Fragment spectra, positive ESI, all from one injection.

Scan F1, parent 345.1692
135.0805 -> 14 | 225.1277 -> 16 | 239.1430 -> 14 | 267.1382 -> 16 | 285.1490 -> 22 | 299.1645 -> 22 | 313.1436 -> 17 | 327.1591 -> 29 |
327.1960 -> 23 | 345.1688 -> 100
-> Ion formula C20H25O5+; adduct and structure open. Retention 517 s.
Fragment ions: 345.1688 = C20H25O5+ (precursor); 327.1591 = C20H23O4+ (loss of H2O); 313.1436 = C19H21O4+ (loss of CH4O); 299.1645 = C19H23O3+ (loss of CH2O2); 285.1490 = C18H21O3+ (loss of C2H4O2); 267.1382 = C18H19O2+ (loss of C2H6O3); 239.1430 = C17H19O+ (loss of C3H6O4); 225.1277 = C16H17O+ (loss of C4H8O4)

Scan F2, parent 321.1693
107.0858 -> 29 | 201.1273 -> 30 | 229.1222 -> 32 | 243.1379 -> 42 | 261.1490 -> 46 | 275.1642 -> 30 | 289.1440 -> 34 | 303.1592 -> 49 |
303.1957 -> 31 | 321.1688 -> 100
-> Likely formula C18H24O5 ([M+H]+, ion C18H25O5+). Retention 516 s.
Fragment ions: 321.1688 = C18H25O5+ (precursor); 303.1592 = C18H23O4+ (loss of H2O); 289.1440 = C17H21O4+ (loss of CH4O); 275.1642 = C17H23O3+ (loss of CH2O2); 261.1490 = C16H21O3+ (loss of C2H4O2); 243.1379 = C16H19O2+ (loss of C2H6O3); 229.1222 = C15H17O2+ (loss of C3H8O3); 201.1273 = C14H17O+ (loss of C4H8O4); 107.0858 = C8H11+

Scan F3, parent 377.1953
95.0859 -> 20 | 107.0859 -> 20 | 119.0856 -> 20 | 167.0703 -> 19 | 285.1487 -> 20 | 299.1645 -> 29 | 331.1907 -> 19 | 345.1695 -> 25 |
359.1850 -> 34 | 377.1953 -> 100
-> Likely formula C21H28O6 ([M+H]+, ion C21H29O6+). Class: Prenol lipids. Retention 513 s.
Fragment ions: 377.1953 = C21H29O6+ (precursor); 359.1850 = C21H27O5+ (loss of H2O); 345.1695 = C20H25O5+ (loss of CH4O); 331.1907 = C20H27O4+ (loss of CH2O2); 299.1645 = C19H23O3+ (loss of C2H6O3); 285.1487 = C18H21O3+ (loss of C3H8O3); 167.0703 = C9H11O3+; 119.0856 = C9H11+; 107.0859 = C8H11+; 95.0859 = C7H11+
Structure candidates for C21H28O6 [M+H]+, most likely first: picrasin B, COC1=C(C)C2CC(=O)OC3CC4C(C)CC(O)C(=O)C4(C)C(C1=O)C32C 0.11; not listed 0.89

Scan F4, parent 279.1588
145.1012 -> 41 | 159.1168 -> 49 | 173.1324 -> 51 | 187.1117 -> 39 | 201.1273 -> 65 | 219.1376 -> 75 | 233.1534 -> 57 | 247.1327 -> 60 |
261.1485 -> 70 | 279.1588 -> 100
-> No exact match. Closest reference: parthenolide, C=C1C(=O)OC2C1CCC(C)=CCCC1(C)OC21 ([M+H]+ 249.1485), shifted by +30.0106 (+CH2O). 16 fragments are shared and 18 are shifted. So [M+H]+ of C16H22O4. The scaffold is a hypothesis. Retention 521 s.
Fragment ions: 279.1588 = C16H23O4+ (precursor); 261.1485 = C16H21O3+ (loss of H2O); 233.1534 = C15H21O2+ (loss of CH2O2); 219.1376 = C14H19O2+ (loss of C2H4O2); 201.1273 = C14H17O+ (loss of C2H6O3)

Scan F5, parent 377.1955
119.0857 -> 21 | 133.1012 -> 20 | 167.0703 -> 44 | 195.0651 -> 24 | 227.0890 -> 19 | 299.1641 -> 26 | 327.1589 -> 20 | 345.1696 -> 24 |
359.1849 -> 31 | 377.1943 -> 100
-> Ion formula C21H29O6+; adduct and structure open. Class: Prenol lipids. Retention 519 s.
Fragment ions: 377.1943 = C21H29O6+ (precursor); 359.1849 = C21H27O5+ (loss of H2O); 345.1696 = C20H25O5+ (loss of CH4O); 327.1589 = C20H23O4+ (loss of CH6O2); 299.1641 = C19H23O3+ (loss of C2H6O3); 195.0651 = C10H11O4+ (loss of C11H18O2); 167.0703 = C9H11O3+; 119.0857 = C9H11+

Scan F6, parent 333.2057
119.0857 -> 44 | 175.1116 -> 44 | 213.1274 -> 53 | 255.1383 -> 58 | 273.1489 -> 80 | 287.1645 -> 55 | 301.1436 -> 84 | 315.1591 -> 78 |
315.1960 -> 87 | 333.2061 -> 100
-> Ion formula C20H29O4+; adduct and structure open. Retention 518 s.
Fragment ions: 333.2061 = C20H29O4+ (precursor); 315.1960 = C20H27O3+ (loss of H2O); 287.1645 = C18H23O3+ (loss of C2H6O); 273.1489 = C17H21O3+ (loss of C3H8O); 255.1383 = C17H19O2+ (loss of C3H10O2); 213.1274 = C15H17O+ (loss of C5H12O3); 119.0857 = C9H11+

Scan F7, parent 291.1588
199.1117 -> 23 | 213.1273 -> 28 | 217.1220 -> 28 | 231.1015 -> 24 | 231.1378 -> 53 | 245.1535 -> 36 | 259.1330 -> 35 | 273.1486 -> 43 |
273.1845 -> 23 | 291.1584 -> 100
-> Ion formula C17H23O4+; adduct and structure open. Retention 522 s.
Fragment ions: 291.1584 = C17H23O4+ (precursor); 273.1486 = C17H21O3+ (loss of H2O); 259.1330 = C16H19O3+ (loss of CH4O); 245.1535 = C16H21O2+ (loss of CH2O2); 231.1378 = C15H19O2+ (loss of C2H4O2); 231.1015 = C14H15O3+ (loss of C3H8O); 217.1220 = C14H17O2+ (loss of C3H6O2); 213.1273 = C15H17O+ (loss of C2H6O3); 199.1117 = C14H15O+ (loss of C3H8O3)

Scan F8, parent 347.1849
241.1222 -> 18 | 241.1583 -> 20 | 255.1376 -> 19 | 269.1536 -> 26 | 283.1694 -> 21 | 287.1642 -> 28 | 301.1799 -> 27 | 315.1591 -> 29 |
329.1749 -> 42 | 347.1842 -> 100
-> Ion formula C20H27O5+; adduct and structure open. Retention 514 s.
Fragment ions: 347.1842 = C20H27O5+ (precursor); 329.1749 = C20H25O4+ (loss of H2O); 315.1591 = C19H23O4+ (loss of CH4O); 301.1799 = C19H25O3+ (loss of CH2O2); 287.1642 = C18H23O3+ (loss of C2H4O2); 283.1694 = C19H23O2+ (loss of CH2O2 + H2O); 269.1536 = C18H21O2+ (loss of C2H6O3); 255.1376 = C17H19O2+ (loss of C3H8O3); 241.1583 = C17H21O+ (loss of C3H6O4); 241.1222 = C16H17O2+ (loss of C4H10O3)

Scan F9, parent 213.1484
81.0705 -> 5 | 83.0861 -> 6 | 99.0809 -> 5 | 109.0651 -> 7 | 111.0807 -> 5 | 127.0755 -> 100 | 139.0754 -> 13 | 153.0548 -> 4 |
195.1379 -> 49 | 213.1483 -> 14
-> Ion formula C12H21O3+; adduct and structure open. Retention 519 s.
Fragment ions: 213.1483 = C12H21O3+ (precursor); 195.1379 = C12H19O2+ (loss of H2O); 139.0754 = C8H11O2+ (loss of C4H10O); 127.0755 = C7H11O2+ (loss of C5H10O); 111.0807 = C7H11O+ (loss of C5H10O2); 109.0651 = C7H9O+ (loss of C5H12O2); 99.0809 = C6H11O+ (loss of C6H10O2); 83.0861 = C6H11+ (loss of C6H10O3); 81.0705 = C6H9+ (loss of C6H12O3)

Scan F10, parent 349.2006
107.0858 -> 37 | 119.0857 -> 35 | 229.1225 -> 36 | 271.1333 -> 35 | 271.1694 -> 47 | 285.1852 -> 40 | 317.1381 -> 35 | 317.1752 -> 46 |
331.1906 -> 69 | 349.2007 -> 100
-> Likely formula C20H28O5 ([M+H]+, ion C20H29O5+). Retention 520 s.
Fragment ions: 349.2007 = C20H29O5+ (precursor); 331.1906 = C20H27O4+ (loss of H2O); 317.1752 = C19H25O4+ (loss of CH4O); 285.1852 = C19H25O2+ (loss of CH2O2 + H2O); 271.1694 = C18H23O2+ (loss of C2H6O3); 271.1333 = C17H19O3+ (loss of C3H10O2); 229.1225 = C15H17O2+ (loss of C5H12O3); 119.0857 = C9H11+; 107.0858 = C8H11+

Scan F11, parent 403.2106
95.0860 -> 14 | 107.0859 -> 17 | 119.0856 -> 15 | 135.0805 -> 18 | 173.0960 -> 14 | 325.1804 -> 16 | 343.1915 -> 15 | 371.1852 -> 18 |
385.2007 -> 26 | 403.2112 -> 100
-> Ion formula C23H31O6+; adduct and structure open. Retention 515 s.
Fragment ions: 403.2112 = C23H31O6+ (precursor); 385.2007 = C23H29O5+ (loss of H2O); 371.1852 = C22H27O5+ (loss of CH4O); 325.1804 = C21H25O3+ (loss of C2H6O3); 119.0856 = C9H11+; 107.0859 = C8H11+; 95.0860 = C7H11+

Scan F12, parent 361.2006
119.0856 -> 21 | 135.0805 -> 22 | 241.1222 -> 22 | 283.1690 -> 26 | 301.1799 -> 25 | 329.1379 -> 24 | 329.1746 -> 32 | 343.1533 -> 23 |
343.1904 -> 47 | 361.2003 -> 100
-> Ion formula C21H29O5+; adduct and structure open. Retention 522 s.
Fragment ions: 361.2003 = C21H29O5+ (precursor); 343.1904 = C21H27O4+ (loss of H2O); 329.1746 = C20H25O4+ (loss of CH4O); 301.1799 = C19H25O3+ (loss of C2H4O2); 283.1690 = C19H23O2+ (loss of C2H6O3); 241.1222 = C16H17O2+ (loss of C5H12O3); 119.0856 = C9H11+

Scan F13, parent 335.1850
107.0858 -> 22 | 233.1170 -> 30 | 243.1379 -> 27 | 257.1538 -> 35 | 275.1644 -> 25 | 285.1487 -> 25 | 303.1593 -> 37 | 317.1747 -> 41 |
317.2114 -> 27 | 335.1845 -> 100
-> Ion formula C19H27O5+; adduct and structure open. Retention 519 s.
Fragment ions: 335.1845 = C19H27O5+ (precursor); 317.1747 = C19H25O4+ (loss of H2O); 303.1593 = C18H23O4+ (loss of CH4O); 285.1487 = C18H21O3+ (loss of CH6O2); 275.1644 = C17H23O3+ (loss of C2H4O2); 257.1538 = C17H21O2+ (loss of C2H6O3); 243.1379 = C16H19O2+ (loss of C3H8O3); 233.1170 = C14H17O3+ (loss of C5H10O2); 107.0858 = C8H11+

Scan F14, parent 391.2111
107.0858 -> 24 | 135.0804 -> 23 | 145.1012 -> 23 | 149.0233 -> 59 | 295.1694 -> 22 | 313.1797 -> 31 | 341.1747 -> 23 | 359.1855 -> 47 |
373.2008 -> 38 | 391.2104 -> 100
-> Ion formula C22H31O6+; adduct and structure open. Retention 518 s.
Fragment ions: 391.2104 = C22H31O6+ (precursor); 373.2008 = C22H29O5+ (loss of H2O); 359.1855 = C21H27O5+ (loss of CH4O); 341.1747 = C21H25O4+ (loss of CH6O2); 313.1797 = C20H25O3+ (loss of C2H6O3); 295.1694 = C20H23O2+ (loss of C2H8O4); 149.0233 = C8H5O3+; 107.0858 = C8H11+

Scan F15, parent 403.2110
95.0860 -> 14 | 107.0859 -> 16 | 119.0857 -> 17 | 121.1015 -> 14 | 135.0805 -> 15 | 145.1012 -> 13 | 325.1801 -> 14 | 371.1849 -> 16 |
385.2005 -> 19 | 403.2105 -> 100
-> Ion formula C23H31O6+; adduct and structure open. Retention 521 s.
Fragment ions: 403.2105 = C23H31O6+ (precursor); 385.2005 = C23H29O5+ (loss of H2O); 371.1849 = C22H27O5+ (loss of CH4O); 325.1801 = C21H25O3+ (loss of C2H6O3); 119.0857 = C9H11+; 107.0859 = C8H11+; 95.0860 = C7H11+

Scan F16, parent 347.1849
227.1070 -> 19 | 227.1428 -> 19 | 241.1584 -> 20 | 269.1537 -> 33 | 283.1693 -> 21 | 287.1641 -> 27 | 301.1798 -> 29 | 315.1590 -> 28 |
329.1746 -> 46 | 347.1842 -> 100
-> Ion formula C20H27O5+; adduct and structure open. Retention 520 s.
Fragment ions: 347.1842 = C20H27O5+ (precursor); 329.1746 = C20H25O4+ (loss of H2O); 315.1590 = C19H23O4+ (loss of CH4O); 301.1798 = C19H25O3+ (loss of CH2O2); 287.1641 = C18H23O3+ (loss of C2H4O2); 283.1693 = C19H23O2+ (loss of CH2O2 + H2O); 269.1537 = C18H21O2+ (loss of C2H6O3); 241.1584 = C17H21O+ (loss of C3H6O4); 227.1428 = C16H19O+ (loss of C4H8O4); 227.1070 = C15H15O2+ (loss of C5H12O3)

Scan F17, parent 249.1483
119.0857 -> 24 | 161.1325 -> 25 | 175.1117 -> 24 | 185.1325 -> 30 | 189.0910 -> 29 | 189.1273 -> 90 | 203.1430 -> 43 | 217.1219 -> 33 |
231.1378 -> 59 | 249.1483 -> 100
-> Ion formula C15H21O3+; adduct and structure open. Retention 516 s.
Fragment ions: 249.1483 = C15H21O3+ (precursor); 231.1378 = C15H19O2+ (loss of H2O); 217.1219 = C14H17O2+ (loss of CH4O); 203.1430 = C14H19O+ (loss of CH2O2); 189.1273 = C13H17O+ (loss of C2H4O2); 189.0910 = C12H13O2+ (loss of C3H8O); 185.1325 = C14H17+ (loss of CH2O2 + H2O); 161.1325 = C12H17+ (loss of C3H4O3); 119.0857 = C9H11+ (loss of C6H10O3)

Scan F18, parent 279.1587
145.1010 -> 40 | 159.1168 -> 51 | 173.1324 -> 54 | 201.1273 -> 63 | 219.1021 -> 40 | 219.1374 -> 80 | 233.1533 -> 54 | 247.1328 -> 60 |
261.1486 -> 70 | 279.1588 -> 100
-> Likely formula C16H22O4 ([M+H]+, ion C16H23O4+). Retention 513 s.
Fragment ions: 279.1588 = C16H23O4+ (precursor); 261.1486 = C16H21O3+ (loss of H2O); 247.1328 = C15H19O3+ (loss of CH4O); 233.1533 = C15H21O2+ (loss of CH2O2); 219.1374 = C14H19O2+ (loss of C2H4O2); 219.1021 = C13H15O3+ (loss of C3H8O); 201.1273 = C14H17O+ (loss of C2H6O3); 173.1324 = C13H17+ (loss of C3H6O4)

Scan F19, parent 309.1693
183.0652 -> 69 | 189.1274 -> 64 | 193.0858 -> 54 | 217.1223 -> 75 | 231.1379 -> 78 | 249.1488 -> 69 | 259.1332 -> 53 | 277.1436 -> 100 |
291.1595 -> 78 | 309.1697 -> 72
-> Ion formula C17H25O5+; adduct and structure open. Retention 517 s.
Fragment ions: 309.1697 = C17H25O5+ (precursor); 291.1595 = C17H23O4+ (loss of H2O); 277.1436 = C16H21O4+ (loss of CH4O); 259.1332 = C16H19O3+ (loss of CH6O2); 249.1488 = C15H21O3+ (loss of C2H4O2); 231.1379 = C15H19O2+ (loss of C2H6O3); 217.1223 = C14H17O2+ (loss of C3H8O3); 193.0858 = C11H13O3+ (loss of C6H12O2); 189.1274 = C13H17O+ (loss of C4H8O4); 183.0652 = C9H11O4+ (loss of C8H14O)

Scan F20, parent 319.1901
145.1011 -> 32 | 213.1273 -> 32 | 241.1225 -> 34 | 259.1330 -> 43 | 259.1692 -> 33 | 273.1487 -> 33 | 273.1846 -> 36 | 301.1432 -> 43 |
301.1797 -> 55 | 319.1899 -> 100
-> Ion formula C19H27O4+; adduct and structure open. Retention 521 s.
Fragment ions: 319.1899 = C19H27O4+ (precursor); 301.1797 = C19H25O3+ (loss of H2O); 273.1846 = C18H25O2+ (loss of CH2O2); 273.1487 = C17H21O3+ (loss of C2H6O); 259.1692 = C17H23O2+ (loss of C2H4O2); 259.1330 = C16H19O3+ (loss of C3H8O); 241.1225 = C16H17O2+ (loss of C3H10O2); 213.1273 = C15H17O+ (loss of C4H10O3)

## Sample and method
Source given for the study: environmental samples
Instrument: Q Exactive
Preparation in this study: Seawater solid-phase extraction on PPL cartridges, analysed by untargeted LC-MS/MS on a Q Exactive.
Material: coastal sea water DOM
Extract: PPL solid-phase extraction
Data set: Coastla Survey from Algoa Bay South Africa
